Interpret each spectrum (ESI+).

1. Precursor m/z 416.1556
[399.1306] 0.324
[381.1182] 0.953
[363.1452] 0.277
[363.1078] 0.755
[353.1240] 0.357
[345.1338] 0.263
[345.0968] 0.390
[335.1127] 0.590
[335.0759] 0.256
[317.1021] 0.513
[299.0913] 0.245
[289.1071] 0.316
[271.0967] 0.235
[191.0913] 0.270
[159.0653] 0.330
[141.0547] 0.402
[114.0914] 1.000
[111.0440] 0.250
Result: The ion is C18H26NO10+. tR 2.7 min.
Peak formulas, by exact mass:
- 111.0440 C6H7O2+
- 141.0547 C7H9O3+
- 159.0653 C7H11O4+
- 191.0913 C8H15O5+
- 271.0967 C16H15O4+
- 289.1071 C16H17O5+
- 299.0913 C17H15O5+
- 317.1021 C17H17O6+ (loss of CH9NO4)
- 335.0759 C16H15O8+ (loss of C2H11NO2)
- 335.1127 C17H19O7+ (loss of CH7NO3)
- 345.0968 C18H17O7+ (loss of H9NO3)
- 353.1240 C17H21O8+ (loss of CH5NO2)
- 363.1078 C18H19O8+ (loss of 2 H2O + NH3)
- 381.1182 C18H21O9+ (loss of H2O + NH3)

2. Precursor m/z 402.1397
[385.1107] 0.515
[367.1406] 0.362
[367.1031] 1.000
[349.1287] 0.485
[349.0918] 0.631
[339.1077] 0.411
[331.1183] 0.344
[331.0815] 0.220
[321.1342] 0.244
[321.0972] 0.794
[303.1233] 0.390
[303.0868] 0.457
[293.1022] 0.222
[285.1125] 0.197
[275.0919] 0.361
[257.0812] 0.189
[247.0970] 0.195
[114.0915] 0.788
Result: The ion is C17H24NO10+. tR 2.6 min.
Peak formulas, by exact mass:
- 247.0970 C14H15O4+
- 257.0812 C15H13O4+
- 275.0919 C15H15O5+
- 293.1022 C15H17O6+
- 303.0868 C16H15O6+ (loss of CH9NO4)
- 321.0972 C16H17O7+ (loss of CH7NO3)
- 331.0815 C17H15O7+ (loss of H9NO3)
- 339.1077 C16H19O8+ (loss of CH5NO2)
- 349.0918 C17H17O8+ (loss of 2 H2O + NH3)
- 367.1031 C17H19O9+ (loss of H2O + NH3)

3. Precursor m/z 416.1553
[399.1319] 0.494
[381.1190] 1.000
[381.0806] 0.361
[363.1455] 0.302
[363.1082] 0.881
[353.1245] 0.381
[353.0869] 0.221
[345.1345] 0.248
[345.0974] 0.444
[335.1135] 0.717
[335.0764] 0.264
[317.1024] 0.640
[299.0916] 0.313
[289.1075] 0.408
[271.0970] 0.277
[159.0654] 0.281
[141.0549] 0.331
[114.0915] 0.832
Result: The ion is C18H26NO10+. tR 2.5 min.
Peak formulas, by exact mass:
- 141.0549 C7H9O3+
- 159.0654 C7H11O4+
- 271.0970 C16H15O4+
- 289.1075 C16H17O5+
- 299.0916 C17H15O5+
- 317.1024 C17H17O6+ (loss of CH9NO4)
- 335.0764 C16H15O8+ (loss of C2H11NO2)
- 335.1135 C17H19O7+ (loss of CH7NO3)
- 345.0974 C18H17O7+ (loss of H9NO3)
- 353.0869 C16H17O9+ (loss of C2H9NO)
- 353.1245 C17H21O8+ (loss of CH5NO2)
- 363.1082 C18H19O8+ (loss of 2 H2O + NH3)
- 381.1190 C18H21O9+ (loss of H2O + NH3)

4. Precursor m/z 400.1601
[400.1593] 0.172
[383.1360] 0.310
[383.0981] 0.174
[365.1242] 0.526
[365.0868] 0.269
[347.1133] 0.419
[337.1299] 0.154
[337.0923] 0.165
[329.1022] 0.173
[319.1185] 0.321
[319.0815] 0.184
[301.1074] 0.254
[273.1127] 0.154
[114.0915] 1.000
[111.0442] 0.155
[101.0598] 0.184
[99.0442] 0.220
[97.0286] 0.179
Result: The ion is C18H26NO9+. tR 2.7 min.
Peak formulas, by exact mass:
- 97.0286 C5H5O2+
- 99.0442 C5H7O2+
- 101.0598 C5H9O2+
- 111.0442 C6H7O2+
- 273.1127 C16H17O4+
- 301.1074 C17H17O5+ (loss of CH9NO4)
- 319.0815 C16H15O7+ (loss of C2H11NO2)
- 319.1185 C17H19O6+ (loss of CH7NO3)
- 329.1022 C18H17O6+ (loss of H9NO3)
- 337.0923 C16H17O8+ (loss of C2H9NO)
- 347.1133 C18H19O7+ (loss of 2 H2O + NH3)
- 365.1242 C18H21O8+ (loss of H2O + NH3)
- 400.1593 C18H26NO9+ precursor

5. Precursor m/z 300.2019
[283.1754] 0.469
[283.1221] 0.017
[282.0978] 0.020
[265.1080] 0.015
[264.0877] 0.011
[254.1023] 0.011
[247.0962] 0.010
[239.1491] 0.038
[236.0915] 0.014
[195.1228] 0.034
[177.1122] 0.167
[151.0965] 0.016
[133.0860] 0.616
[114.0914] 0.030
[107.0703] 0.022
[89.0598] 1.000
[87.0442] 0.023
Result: Hexaethylene glycol, OCCOCCOCCOCCOCCOCCO; C12H26O7, [M+NH4]+. No standard was run. Class: Organooxygen compounds. tR 2.7 min.
Chance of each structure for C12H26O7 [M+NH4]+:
- Hexaethylene glycol, OCCOCCOCCOCCOCCOCCO: 95%
- something else: 5%
Peak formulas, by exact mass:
- 89.0598 C4H9O2+
- 133.0860 C6H13O3+
- 283.1754 C12H27O7+ (loss of NH3)

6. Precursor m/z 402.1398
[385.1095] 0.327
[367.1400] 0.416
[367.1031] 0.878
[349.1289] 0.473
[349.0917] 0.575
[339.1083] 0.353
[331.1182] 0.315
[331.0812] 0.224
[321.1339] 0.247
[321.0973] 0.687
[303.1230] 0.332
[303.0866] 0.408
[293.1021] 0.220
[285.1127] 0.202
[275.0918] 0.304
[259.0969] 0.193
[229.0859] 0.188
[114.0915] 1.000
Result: The ion is C17H24NO10+. tR 2.7 min.
Peak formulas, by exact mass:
- 229.0859 C14H13O3+
- 259.0969 C15H15O4+
- 275.0918 C15H15O5+
- 293.1021 C15H17O6+
- 303.0866 C16H15O6+ (loss of CH9NO4)
- 321.0973 C16H17O7+ (loss of CH7NO3)
- 331.0812 C17H15O7+ (loss of H9NO3)
- 339.1083 C16H19O8+ (loss of CH5NO2)
- 349.0917 C17H17O8+ (loss of 2 H2O + NH3)
- 367.1031 C17H19O9+ (loss of H2O + NH3)

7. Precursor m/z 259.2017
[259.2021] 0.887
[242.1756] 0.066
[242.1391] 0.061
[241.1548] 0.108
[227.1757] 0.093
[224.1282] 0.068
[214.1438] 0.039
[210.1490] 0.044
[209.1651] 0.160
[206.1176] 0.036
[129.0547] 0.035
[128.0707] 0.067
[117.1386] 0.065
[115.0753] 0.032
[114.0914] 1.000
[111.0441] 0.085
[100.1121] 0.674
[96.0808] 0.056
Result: Ion C13H27N2O3+, likely [M+H]+ of C13H26N2O3; structure open. tR 2.5 min.
Peak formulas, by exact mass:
- 96.0808 C6H10N+
- 100.1121 C6H14N+
- 111.0441 C6H7O2+
- 114.0914 C6H12NO+
- 117.1386 C6H17N2+
- 128.0707 C6H10NO2+
- 209.1651 C12H21N2O+ (loss of CH6O2)
- 210.1490 C12H20NO2+ (loss of CH7NO)
- 227.1757 C12H23N2O2+ (loss of CH4O)
- 242.1756 C13H24NO3+ (loss of NH3)
- 259.2021 C13H27N2O3+ precursor

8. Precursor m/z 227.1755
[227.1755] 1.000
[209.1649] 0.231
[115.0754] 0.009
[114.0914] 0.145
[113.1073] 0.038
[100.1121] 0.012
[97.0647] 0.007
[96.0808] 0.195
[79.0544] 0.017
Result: The ion is C12H23N2O2+. tR 2.4 min.
Peak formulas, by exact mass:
- 79.0544 C6H7+
- 96.0808 C6H10N+
- 100.1121 C6H14N+
- 113.1073 C6H13N2+
- 114.0914 C6H12NO+
- 115.0754 C6H11O2+
- 209.1649 C12H21N2O+ (loss of H2O)
- 227.1755 C12H23N2O2+ precursor

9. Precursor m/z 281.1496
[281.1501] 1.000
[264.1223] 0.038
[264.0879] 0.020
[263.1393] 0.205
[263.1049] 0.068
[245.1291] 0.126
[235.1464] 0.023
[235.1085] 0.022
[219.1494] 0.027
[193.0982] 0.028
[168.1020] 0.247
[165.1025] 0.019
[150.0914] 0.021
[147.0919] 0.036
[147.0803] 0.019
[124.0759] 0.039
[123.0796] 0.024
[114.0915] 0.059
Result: The ion is C14H21N2O4+. tR 2.6 min.
Peak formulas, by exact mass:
- 114.0915 C6H12NO+
- 123.0796 C8H11O+
- 124.0759 C7H10NO+
- 147.0803 C10H11O+
- 147.0919 C9H11N2+
- 150.0914 C9H12NO+
- 165.1025 C9H13N2O+
- 168.1020 C9H14NO2+
- 193.0982 C10H13N2O2+ (loss of C4H8O2)
- 219.1494 C13H19N2O+ (loss of CH2O3)
- 235.1085 C12H15N2O3+ (loss of C2H6O)
- 245.1291 C14H17N2O2+ (loss of 2 H2O)
- 263.1393 C14H19N2O3+ (loss of H2O)
- 264.1223 C14H18NO4+ (loss of NH3)
- 281.1501 C14H21N2O4+ precursor

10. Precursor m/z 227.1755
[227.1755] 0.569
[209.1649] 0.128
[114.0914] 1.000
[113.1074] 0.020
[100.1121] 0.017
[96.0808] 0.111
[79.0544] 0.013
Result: The ion is C12H23N2O2+. tR 2.5 min.
Peak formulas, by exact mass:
- 96.0808 C6H10N+
- 114.0914 C6H12NO+
- 209.1649 C12H21N2O+ (loss of H2O)
- 227.1755 C12H23N2O2+ precursor

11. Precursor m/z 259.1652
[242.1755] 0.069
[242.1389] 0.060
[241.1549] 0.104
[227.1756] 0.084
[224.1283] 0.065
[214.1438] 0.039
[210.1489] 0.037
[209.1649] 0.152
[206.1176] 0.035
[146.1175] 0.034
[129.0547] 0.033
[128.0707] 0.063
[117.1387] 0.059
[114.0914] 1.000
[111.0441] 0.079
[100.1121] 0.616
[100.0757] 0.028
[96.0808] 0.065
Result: Ion C12H23N2O4+, likely [M+H]+ of C12H22N2O4; structure open. Class: Fatty Acyls. tR 2.5 min.
Peak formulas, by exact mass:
- 96.0808 C6H10N+
- 100.1121 C6H14N+
- 111.0441 C6H7O2+
- 114.0914 C6H12NO+
- 117.1387 C6H17N2+
- 128.0707 C6H10NO2+
- 224.1283 C12H18NO3+ (loss of H2O + NH3)
- 241.1549 C12H21N2O3+ (loss of H2O)
- 242.1389 C12H20NO4+ (loss of NH3)

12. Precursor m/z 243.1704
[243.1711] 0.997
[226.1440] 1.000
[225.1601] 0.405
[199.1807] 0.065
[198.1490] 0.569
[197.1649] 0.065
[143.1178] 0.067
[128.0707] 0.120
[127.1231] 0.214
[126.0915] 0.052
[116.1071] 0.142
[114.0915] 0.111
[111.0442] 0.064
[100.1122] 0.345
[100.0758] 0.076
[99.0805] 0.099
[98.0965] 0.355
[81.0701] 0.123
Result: Ion C12H23N2O3+, likely [M+H]+ of C12H22N2O3; structure open. tR 2.6 min.
Peak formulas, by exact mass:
- 81.0701 C6H9+
- 98.0965 C6H12N+
- 99.0805 C6H11O+
- 100.0758 C5H10NO+
- 100.1122 C6H14N+
- 111.0442 C6H7O2+
- 114.0915 C6H12NO+
- 116.1071 C6H14NO+
- 126.0915 C7H12NO+
- 127.1231 C7H15N2+
- 128.0707 C6H10NO2+
- 143.1178 C7H15N2O+
- 197.1649 C11H21N2O+ (loss of CH2O2)
- 198.1490 C11H20NO2+ (loss of CH3NO)
- 199.1807 C11H23N2O+ (loss of CO2)
- 225.1601 C12H21N2O2+ (loss of H2O)
- 226.1440 C12H20NO3+ (loss of NH3)
- 243.1711 C12H23N2O3+ precursor

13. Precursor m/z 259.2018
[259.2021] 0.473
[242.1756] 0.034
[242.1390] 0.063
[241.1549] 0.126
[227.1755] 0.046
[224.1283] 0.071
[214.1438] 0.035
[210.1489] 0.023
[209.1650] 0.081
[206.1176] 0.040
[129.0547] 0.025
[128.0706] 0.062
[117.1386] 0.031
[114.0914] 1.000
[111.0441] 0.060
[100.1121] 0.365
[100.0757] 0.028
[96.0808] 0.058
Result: Ion C13H27N2O3+, likely [M+H]+ of C13H26N2O3; structure open. Class: Fatty Acyls. tR 2.6 min.
Peak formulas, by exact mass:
- 96.0808 C6H10N+
- 100.1121 C6H14N+
- 111.0441 C6H7O2+
- 114.0914 C6H12NO+
- 128.0706 C6H10NO2+
- 209.1650 C12H21N2O+ (loss of CH6O2)
- 227.1755 C12H23N2O2+ (loss of CH4O)
- 259.2021 C13H27N2O3+ precursor

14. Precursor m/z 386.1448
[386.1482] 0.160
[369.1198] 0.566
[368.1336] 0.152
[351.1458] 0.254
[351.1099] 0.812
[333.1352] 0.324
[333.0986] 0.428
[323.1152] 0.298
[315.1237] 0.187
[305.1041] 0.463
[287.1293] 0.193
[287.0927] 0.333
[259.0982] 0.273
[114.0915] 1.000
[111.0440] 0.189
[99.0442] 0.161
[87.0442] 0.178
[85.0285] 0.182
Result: The ion is C17H24NO9+. tR 2.6 min.
Peak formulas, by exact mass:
- 85.0285 C4H5O2+
- 87.0442 C4H7O2+
- 99.0442 C5H7O2+
- 111.0440 C6H7O2+
- 287.0927 C16H15O5+ (loss of CH9NO4)
- 368.1336 C17H22NO8+ (loss of H2O)
- 386.1482 C17H24NO9+ precursor

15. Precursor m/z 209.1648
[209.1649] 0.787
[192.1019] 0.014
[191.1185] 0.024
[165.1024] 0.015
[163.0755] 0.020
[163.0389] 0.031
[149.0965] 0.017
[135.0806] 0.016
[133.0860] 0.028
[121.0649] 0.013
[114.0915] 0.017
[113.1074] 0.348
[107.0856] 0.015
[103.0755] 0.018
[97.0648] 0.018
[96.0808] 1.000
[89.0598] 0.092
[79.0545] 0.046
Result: The ion is C12H21N2O+. tR 2.5 min.
Chance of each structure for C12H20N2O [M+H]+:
- 1-(3,4,5,6-tetrahydro-2H-azepin-7-yl)azepan-2-one, O=C1CCCCCN1C1=NCCCCC1: 12%
- something else: 88%
Peak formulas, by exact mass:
- 79.0545 C6H7+
- 96.0808 C6H10N+
- 113.1074 C6H13N2+ (loss of C6H8O)
- 209.1649 C12H21N2O+ precursor

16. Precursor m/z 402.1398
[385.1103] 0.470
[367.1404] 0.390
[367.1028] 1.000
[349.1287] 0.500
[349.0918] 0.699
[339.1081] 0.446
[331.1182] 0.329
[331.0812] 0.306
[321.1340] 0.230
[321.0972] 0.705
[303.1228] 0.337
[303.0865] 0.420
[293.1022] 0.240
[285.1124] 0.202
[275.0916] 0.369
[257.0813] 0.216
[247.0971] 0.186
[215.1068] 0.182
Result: The ion is C17H24NO10+. tR 2.4 min.
Peak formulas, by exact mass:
- 215.1068 C14H15O2+
- 247.0971 C14H15O4+
- 257.0813 C15H13O4+
- 275.0916 C15H15O5+
- 293.1022 C15H17O6+
- 303.0865 C16H15O6+ (loss of CH9NO4)
- 321.0972 C16H17O7+ (loss of CH7NO3)
- 331.0812 C17H15O7+ (loss of H9NO3)
- 339.1081 C16H19O8+ (loss of CH5NO2)
- 349.0918 C17H17O8+ (loss of 2 H2O + NH3)
- 367.1028 C17H19O9+ (loss of H2O + NH3)

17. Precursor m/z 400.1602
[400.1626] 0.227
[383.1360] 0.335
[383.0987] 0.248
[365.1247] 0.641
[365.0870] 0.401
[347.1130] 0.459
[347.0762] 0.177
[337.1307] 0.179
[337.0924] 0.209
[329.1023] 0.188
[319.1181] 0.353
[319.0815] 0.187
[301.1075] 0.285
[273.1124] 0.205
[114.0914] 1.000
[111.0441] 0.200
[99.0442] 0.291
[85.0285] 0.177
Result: The ion is C18H26NO9+. tR 2.6 min.
Peak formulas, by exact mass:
- 85.0285 C4H5O2+
- 99.0442 C5H7O2+
- 111.0441 C6H7O2+
- 273.1124 C16H17O4+
- 301.1075 C17H17O5+ (loss of CH9NO4)
- 319.0815 C16H15O7+ (loss of C2H11NO2)
- 319.1181 C17H19O6+ (loss of CH7NO3)
- 329.1023 C18H17O6+ (loss of H9NO3)
- 337.0924 C16H17O8+ (loss of C2H9NO)
- 347.1130 C18H19O7+ (loss of 2 H2O + NH3)
- 365.1247 C18H21O8+ (loss of H2O + NH3)
- 400.1626 C18H26NO9+ precursor

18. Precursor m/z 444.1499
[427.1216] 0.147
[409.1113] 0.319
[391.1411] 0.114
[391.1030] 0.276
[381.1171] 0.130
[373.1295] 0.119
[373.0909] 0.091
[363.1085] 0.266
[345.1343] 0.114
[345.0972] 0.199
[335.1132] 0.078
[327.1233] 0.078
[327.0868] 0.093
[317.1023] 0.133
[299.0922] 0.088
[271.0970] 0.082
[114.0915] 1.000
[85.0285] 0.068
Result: The ion is C19H26NO11+. tR 2.7 min.
Peak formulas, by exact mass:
- 85.0285 C4H5O2+
- 271.0970 C16H15O4+
- 299.0922 C17H15O5+
- 317.1023 C17H17O6+
- 327.0868 C18H15O6+
- 335.1132 C17H19O7+
- 345.0972 C18H17O7+ (loss of CH9NO4)
- 363.1085 C18H19O8+ (loss of CH7NO3)
- 373.0909 C19H17O8+ (loss of H9NO3)
- 381.1171 C18H21O9+ (loss of CH5NO2)
- 391.1030 C19H19O9+ (loss of 2 H2O + NH3)

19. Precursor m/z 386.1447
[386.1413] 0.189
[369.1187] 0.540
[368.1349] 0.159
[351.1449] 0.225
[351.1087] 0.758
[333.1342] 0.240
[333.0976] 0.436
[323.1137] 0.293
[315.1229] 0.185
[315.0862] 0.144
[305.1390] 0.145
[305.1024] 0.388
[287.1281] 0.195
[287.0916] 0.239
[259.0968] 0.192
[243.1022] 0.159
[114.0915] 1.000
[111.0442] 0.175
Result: The ion is C17H24NO9+. tR 2.7 min.
Peak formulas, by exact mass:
- 111.0442 C6H7O2+
- 243.1022 C15H15O3+
- 259.0968 C15H15O4+
- 287.0916 C16H15O5+ (loss of CH9NO4)
- 305.1024 C16H17O6+ (loss of CH7NO3)
- 315.0862 C17H15O6+ (loss of H9NO3)
- 323.1137 C16H19O7+ (loss of CH5NO2)
- 333.0976 C17H17O7+ (loss of 2 H2O + NH3)
- 351.1087 C17H19O8+ (loss of H2O + NH3)
- 368.1349 C17H22NO8+ (loss of H2O)
- 369.1187 C17H21O9+ (loss of NH3)
- 386.1413 C17H24NO9+ precursor

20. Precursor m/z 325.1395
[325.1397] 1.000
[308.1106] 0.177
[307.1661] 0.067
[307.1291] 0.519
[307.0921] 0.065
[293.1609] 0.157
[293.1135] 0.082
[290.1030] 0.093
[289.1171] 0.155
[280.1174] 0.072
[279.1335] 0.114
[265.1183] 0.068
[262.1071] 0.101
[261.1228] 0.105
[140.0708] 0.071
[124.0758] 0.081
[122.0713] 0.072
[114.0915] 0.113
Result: The ion is C15H21N2O6+. tR 2.6 min.
Peak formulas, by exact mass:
- 114.0915 C6H12NO+
- 124.0758 C7H10NO+
- 140.0708 C7H10NO2+
- 261.1228 C14H17N2O3+ (loss of CH2O2 + H2O)
- 262.1071 C14H16NO4+ (loss of CH5NO2)
- 265.1183 C13H17N2O4+ (loss of C2H4O2)
- 279.1335 C14H19N2O4+ (loss of CH2O2)
- 280.1174 C14H18NO5+ (loss of CH3NO)
- 290.1030 C15H16NO5+ (loss of H2O + NH3)
- 293.1135 C14H17N2O5+ (loss of CH4O)
- 307.1291 C15H19N2O5+ (loss of H2O)
- 325.1397 C15H21N2O6+ precursor

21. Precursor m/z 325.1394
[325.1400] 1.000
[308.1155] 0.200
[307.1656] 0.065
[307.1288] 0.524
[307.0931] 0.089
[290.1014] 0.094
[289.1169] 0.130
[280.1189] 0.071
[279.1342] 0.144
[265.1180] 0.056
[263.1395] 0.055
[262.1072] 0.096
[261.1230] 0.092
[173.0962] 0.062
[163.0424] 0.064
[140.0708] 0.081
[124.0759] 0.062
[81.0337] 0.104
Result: The ion is C15H21N2O6+. tR 2.4 min.
Peak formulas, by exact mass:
- 81.0337 C5H5O+
- 124.0759 C7H10NO+
- 140.0708 C7H10NO2+
- 173.0962 C12H13O+
- 261.1230 C14H17N2O3+ (loss of CH2O2 + H2O)
- 262.1072 C14H16NO4+ (loss of CH5NO2)
- 263.1395 C14H19N2O3+ (loss of CH2O3)
- 265.1180 C13H17N2O4+ (loss of C2H4O2)
- 279.1342 C14H19N2O4+ (loss of CH2O2)
- 280.1189 C14H18NO5+ (loss of CH3NO)
- 307.1288 C15H19N2O5+ (loss of H2O)
- 325.1400 C15H21N2O6+ precursor

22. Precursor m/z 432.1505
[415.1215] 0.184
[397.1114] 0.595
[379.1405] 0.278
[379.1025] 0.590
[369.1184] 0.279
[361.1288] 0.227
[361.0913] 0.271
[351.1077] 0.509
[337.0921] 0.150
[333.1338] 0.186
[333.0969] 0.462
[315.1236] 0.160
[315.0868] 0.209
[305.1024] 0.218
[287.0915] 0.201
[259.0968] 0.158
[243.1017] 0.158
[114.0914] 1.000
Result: The ion is C18H26NO11+. tR 2.6 min.
Peak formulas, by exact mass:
- 243.1017 C15H15O3+
- 259.0968 C15H15O4+
- 287.0915 C16H15O5+
- 305.1024 C16H17O6+
- 315.0868 C17H15O6+
- 333.0969 C17H17O7+ (loss of CH9NO4)
- 337.0921 C16H17O8+ (loss of C2H9NO3)
- 351.1077 C17H19O8+ (loss of CH7NO3)
- 361.0913 C18H17O8+ (loss of H9NO3)
- 369.1184 C17H21O9+ (loss of CH5NO2)
- 379.1025 C18H19O9+ (loss of 2 H2O + NH3)

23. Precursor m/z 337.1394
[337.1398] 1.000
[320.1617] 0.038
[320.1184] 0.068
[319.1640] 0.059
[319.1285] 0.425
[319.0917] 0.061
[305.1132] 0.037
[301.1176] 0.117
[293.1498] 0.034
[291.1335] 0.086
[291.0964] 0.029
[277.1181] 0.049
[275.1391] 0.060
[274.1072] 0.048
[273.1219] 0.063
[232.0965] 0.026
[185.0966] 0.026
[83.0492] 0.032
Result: Ion C16H21N2O6+, likely [M+H]+ of C16H20N2O6; structure open. tR 2.4 min.
Peak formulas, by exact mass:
- 83.0492 C5H7O+
- 185.0966 C13H13O+
- 232.0965 C13H14NO3+
- 273.1219 C12H19NO6+•
- 274.1072 C15H16NO4+ (loss of CH5NO2)
- 275.1391 C15H19N2O3+ (loss of CH2O3)
- 277.1181 C14H17N2O4+ (loss of C2H4O2)
- 291.1335 C15H19N2O4+ (loss of CH2O2)
- 293.1498 C15H21N2O4+ (loss of CO2)
- 301.1176 C16H17N2O4+ (loss of 2 H2O)
- 305.1132 C15H17N2O5+ (loss of CH4O)
- 319.1285 C16H19N2O5+ (loss of H2O)
- 337.1398 C16H21N2O6+ precursor

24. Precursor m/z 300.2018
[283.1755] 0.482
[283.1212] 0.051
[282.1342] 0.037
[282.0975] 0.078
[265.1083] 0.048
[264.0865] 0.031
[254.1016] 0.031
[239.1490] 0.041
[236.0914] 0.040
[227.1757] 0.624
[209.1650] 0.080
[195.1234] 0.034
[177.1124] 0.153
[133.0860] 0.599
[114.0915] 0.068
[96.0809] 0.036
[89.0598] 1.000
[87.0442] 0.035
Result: Hexaethylene glycol, OCCOCCOCCOCCOCCOCCO; C12H26O7, [M+NH4]+. No standard was run. Class: Organooxygen compounds. tR 2.5 min.
Chance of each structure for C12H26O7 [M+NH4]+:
- Hexaethylene glycol, OCCOCCOCCOCCOCCOCCO: 91%
- something else: 9%
Peak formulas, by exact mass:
- 89.0598 C4H9O2+
- 133.0860 C6H13O3+
- 239.1490 C10H23O6+ (loss of C2H7NO)
- 283.1755 C12H27O7+ (loss of NH3)

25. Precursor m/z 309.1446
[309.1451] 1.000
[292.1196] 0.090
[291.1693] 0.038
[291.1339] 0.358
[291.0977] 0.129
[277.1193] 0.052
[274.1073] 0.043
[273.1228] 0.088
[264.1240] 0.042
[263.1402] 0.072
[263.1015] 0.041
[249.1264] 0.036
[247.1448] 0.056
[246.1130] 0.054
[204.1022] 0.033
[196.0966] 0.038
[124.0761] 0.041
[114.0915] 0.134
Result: The ion is C15H21N2O5+. tR 2.6 min.
Peak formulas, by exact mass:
- 114.0915 C6H12NO+
- 124.0761 C7H10NO+
- 196.0966 C10H14NO3+
- 204.1022 C12H14NO2+
- 246.1130 C14H16NO3+ (loss of CH5NO2)
- 247.1448 C14H19N2O2+ (loss of CH2O3)
- 263.1402 C14H19N2O3+ (loss of CH2O2)
- 264.1240 C14H18NO4+ (loss of CH3NO)
- 273.1228 C15H17N2O3+ (loss of 2 H2O)
- 274.1073 C15H16NO4+ (loss of H2O + NH3)
- 277.1193 C14H17N2O4+ (loss of CH4O)
- 291.1339 C15H19N2O4+ (loss of H2O)
- 309.1451 C15H21N2O5+ precursor

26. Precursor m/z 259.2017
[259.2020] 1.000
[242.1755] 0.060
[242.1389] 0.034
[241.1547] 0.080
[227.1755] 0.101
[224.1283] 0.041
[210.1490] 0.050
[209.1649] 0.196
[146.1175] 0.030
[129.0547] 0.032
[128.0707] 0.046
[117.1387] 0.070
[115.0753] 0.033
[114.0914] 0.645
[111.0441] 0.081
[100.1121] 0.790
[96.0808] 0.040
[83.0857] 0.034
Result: Ion C13H27N2O3+, likely [M+H]+ of C13H26N2O3; structure open. Class: Fatty Acyls. tR 2.4 min.
Peak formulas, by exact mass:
- 83.0857 C6H11+
- 96.0808 C6H10N+
- 100.1121 C6H14N+
- 111.0441 C6H7O2+
- 114.0914 C6H12NO+
- 115.0753 C6H11O2+
- 117.1387 C6H17N2+
- 128.0707 C6H10NO2+
- 129.0547 C6H9O3+
- 209.1649 C12H21N2O+ (loss of CH6O2)
- 210.1490 C12H20NO2+ (loss of CH7NO)
- 227.1755 C12H23N2O2+ (loss of CH4O)
- 242.1755 C13H24NO3+ (loss of NH3)
- 259.2020 C13H27N2O3+ precursor

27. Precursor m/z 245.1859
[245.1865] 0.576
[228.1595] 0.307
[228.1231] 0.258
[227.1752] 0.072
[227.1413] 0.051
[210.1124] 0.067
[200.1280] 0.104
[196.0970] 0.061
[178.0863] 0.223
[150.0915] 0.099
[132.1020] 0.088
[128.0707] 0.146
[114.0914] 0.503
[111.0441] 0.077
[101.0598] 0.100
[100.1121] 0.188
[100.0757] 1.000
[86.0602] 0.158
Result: Ion C12H25N2O3+, likely [M+H]+ of C12H24N2O3; structure open. tR 2.4 min.
Peak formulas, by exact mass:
- 86.0602 C4H8NO+
- 100.0757 C5H10NO+
- 100.1121 C6H14N+
- 101.0598 C5H9O2+
- 111.0441 C6H7O2+
- 114.0914 C6H12NO+
- 128.0707 C6H10NO2+
- 132.1020 C6H14NO2+
- 150.0915 C9H12NO+ (loss of C3H13NO2)
- 200.1280 C10H18NO3+ (loss of C2H7N)
- 227.1752 C12H23N2O2+ (loss of H2O)
- 228.1595 C12H22NO3+ (loss of NH3)
- 245.1865 C12H25N2O3+ precursor

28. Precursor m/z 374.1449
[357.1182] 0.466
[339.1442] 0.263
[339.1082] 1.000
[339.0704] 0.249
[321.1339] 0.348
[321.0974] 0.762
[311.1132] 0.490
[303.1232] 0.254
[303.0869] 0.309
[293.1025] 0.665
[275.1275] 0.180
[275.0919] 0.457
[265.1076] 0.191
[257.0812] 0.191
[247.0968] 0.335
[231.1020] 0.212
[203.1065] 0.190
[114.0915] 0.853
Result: The ion is C16H24NO9+. tR 2.7 min.
Peak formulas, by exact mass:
- 203.1065 C13H15O2+
- 231.1020 C14H15O3+
- 247.0968 C14H15O4+
- 257.0812 C15H13O4+
- 265.1076 C14H17O5+
- 275.0919 C15H15O5+ (loss of CH9NO4)
- 293.1025 C15H17O6+ (loss of CH7NO3)
- 303.0869 C16H15O6+ (loss of H9NO3)
- 311.1132 C15H19O7+ (loss of CH5NO2)
- 321.0974 C16H17O7+ (loss of 2 H2O + NH3)
- 339.1082 C16H19O8+ (loss of H2O + NH3)
- 357.1182 C16H21O9+ (loss of NH3)

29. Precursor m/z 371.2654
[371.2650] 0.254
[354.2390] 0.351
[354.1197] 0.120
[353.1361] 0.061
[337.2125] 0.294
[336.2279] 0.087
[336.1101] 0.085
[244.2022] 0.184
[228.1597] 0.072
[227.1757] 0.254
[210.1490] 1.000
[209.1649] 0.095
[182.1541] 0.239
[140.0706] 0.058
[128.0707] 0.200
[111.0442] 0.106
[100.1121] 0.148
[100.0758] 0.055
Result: The ion is C18H35N4O4+. tR 2.4 min.
Peak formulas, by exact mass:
- 100.0758 C5H10NO+
- 100.1121 C6H14N+
- 111.0442 C6H7O2+
- 128.0707 C6H10NO2+
- 140.0706 C7H10NO2+
- 182.1541 C11H20NO+
- 209.1649 C12H21N2O+
- 210.1490 C12H20NO2+
- 227.1757 C12H23N2O2+
- 228.1597 C12H22NO3+
- 244.2022 C12H26N3O2+
- 336.2279 C18H30N3O3+ (loss of H2O + NH3)
- 354.2390 C18H32N3O4+ (loss of NH3)
- 371.2650 C18H35N4O4+ precursor

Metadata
Source given for the study: environmental samples
Acquired on: Q Exactive
Study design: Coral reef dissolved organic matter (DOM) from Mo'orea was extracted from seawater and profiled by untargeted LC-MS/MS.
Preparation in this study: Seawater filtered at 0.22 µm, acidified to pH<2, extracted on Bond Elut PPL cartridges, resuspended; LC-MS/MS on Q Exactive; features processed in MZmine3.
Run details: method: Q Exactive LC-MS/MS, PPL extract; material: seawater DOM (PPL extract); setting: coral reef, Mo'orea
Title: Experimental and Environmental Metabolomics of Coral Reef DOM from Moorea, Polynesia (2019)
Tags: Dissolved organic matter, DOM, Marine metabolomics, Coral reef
